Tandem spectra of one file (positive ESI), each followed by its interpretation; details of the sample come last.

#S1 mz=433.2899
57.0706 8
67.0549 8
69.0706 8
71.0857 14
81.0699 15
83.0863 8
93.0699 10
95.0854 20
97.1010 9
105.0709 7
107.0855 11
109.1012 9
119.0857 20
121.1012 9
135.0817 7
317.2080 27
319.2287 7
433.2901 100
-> Likely formula C24H42O5 ([M+Na]+, ion C24H42NaO5+). (p = 0.76). RT 5.5 min.
Assigned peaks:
433.2901 C24H42NaO5+ precursor
319.2287 C20H31O3+
317.2080 C18H30NaO3+
119.0857 C9H11+
109.1012 C8H13+
107.0855 C8H11+
105.0709 C8H9+
97.1010 C7H13+
95.0854 C7H11+
93.0699 C7H9+
83.0863 C6H11+
81.0699 C6H9+
71.0857 C5H11+
69.0706 C5H9+
67.0549 C5H7+
57.0706 C4H9+

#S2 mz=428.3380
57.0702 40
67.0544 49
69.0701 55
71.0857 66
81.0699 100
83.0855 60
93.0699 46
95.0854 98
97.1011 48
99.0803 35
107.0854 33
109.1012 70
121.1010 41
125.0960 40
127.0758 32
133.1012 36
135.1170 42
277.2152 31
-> The ion is C24H46NO5+. (p = 0.98). RT 5.6 min.
Assigned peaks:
135.1170 C10H15+
133.1012 C10H13+
127.0758 C7H11O2+
109.1012 C8H13+
107.0854 C8H11+
99.0803 C6H11O+
97.1011 C7H13+
95.0854 C7H11+
93.0699 C7H9+
83.0855 C6H11+
81.0699 C6H9+
71.0857 C5H11+
69.0701 C5H9+
67.0544 C5H7+
57.0702 C4H9+

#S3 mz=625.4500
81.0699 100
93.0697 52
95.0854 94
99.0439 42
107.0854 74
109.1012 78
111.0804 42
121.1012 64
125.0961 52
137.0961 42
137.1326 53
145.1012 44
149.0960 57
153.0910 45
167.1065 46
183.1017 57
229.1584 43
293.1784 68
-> The ion is C32H65O11+. This ion alone may not settle the call. (p = 0.91). RT 5.6 min.
Assigned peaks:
229.1584 C16H21O+
183.1017 C10H15O3+
167.1065 C10H15O2+
153.0910 C9H13O2+
145.1012 C11H13+
137.1326 C10H17+
137.0961 C9H13O+
111.0804 C7H11O+
109.1012 C8H13+
107.0854 C8H11+
99.0439 C5H7O2+
95.0854 C7H11+
93.0697 C7H9+
81.0699 C6H9+

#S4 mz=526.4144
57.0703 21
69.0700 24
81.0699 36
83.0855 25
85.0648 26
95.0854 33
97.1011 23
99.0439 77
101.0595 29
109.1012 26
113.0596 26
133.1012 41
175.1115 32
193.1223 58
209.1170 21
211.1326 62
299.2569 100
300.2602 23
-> Likely formula C30H52O6 ([M+NH4]+, ion C30H56NO6+). (p = 0.90). RT 5.6 min.
Assigned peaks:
299.2569 C18H35O3+
211.1326 C12H19O3+
209.1170 C12H17O3+
193.1223 C12H17O2+
175.1115 C12H15O+
133.1012 C10H13+
113.0596 C6H9O2+
109.1012 C8H13+
101.0595 C5H9O2+
99.0439 C5H7O2+
97.1011 C7H13+
95.0854 C7H11+
85.0648 C5H9O+
83.0855 C6H11+
81.0699 C6H9+
69.0700 C5H9+
57.0703 C4H9+

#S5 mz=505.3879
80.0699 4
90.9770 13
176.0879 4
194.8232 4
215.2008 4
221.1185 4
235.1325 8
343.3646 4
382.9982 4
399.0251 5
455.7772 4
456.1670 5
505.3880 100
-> Unknown. RT 6.1 min.

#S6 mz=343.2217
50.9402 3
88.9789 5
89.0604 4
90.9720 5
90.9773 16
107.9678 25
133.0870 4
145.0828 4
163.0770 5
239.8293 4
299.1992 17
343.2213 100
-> Unknown. RT 6.2 min.

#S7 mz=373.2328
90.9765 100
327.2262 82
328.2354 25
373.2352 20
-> No confident match or formula. RT 6.4 min.

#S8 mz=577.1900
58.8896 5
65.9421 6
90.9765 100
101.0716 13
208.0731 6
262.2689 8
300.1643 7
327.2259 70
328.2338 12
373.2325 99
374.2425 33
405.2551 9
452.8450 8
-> Unassigned. RT 6.5 min.

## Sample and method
Sample origin: Homo sapiens
Instrument: Q Exactive
Preparation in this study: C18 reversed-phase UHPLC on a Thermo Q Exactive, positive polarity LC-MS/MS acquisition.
Sample: method: C18 RP-UHPLC, positive mode, Q Exactive; material: feces
Study: ONR HumanStudy
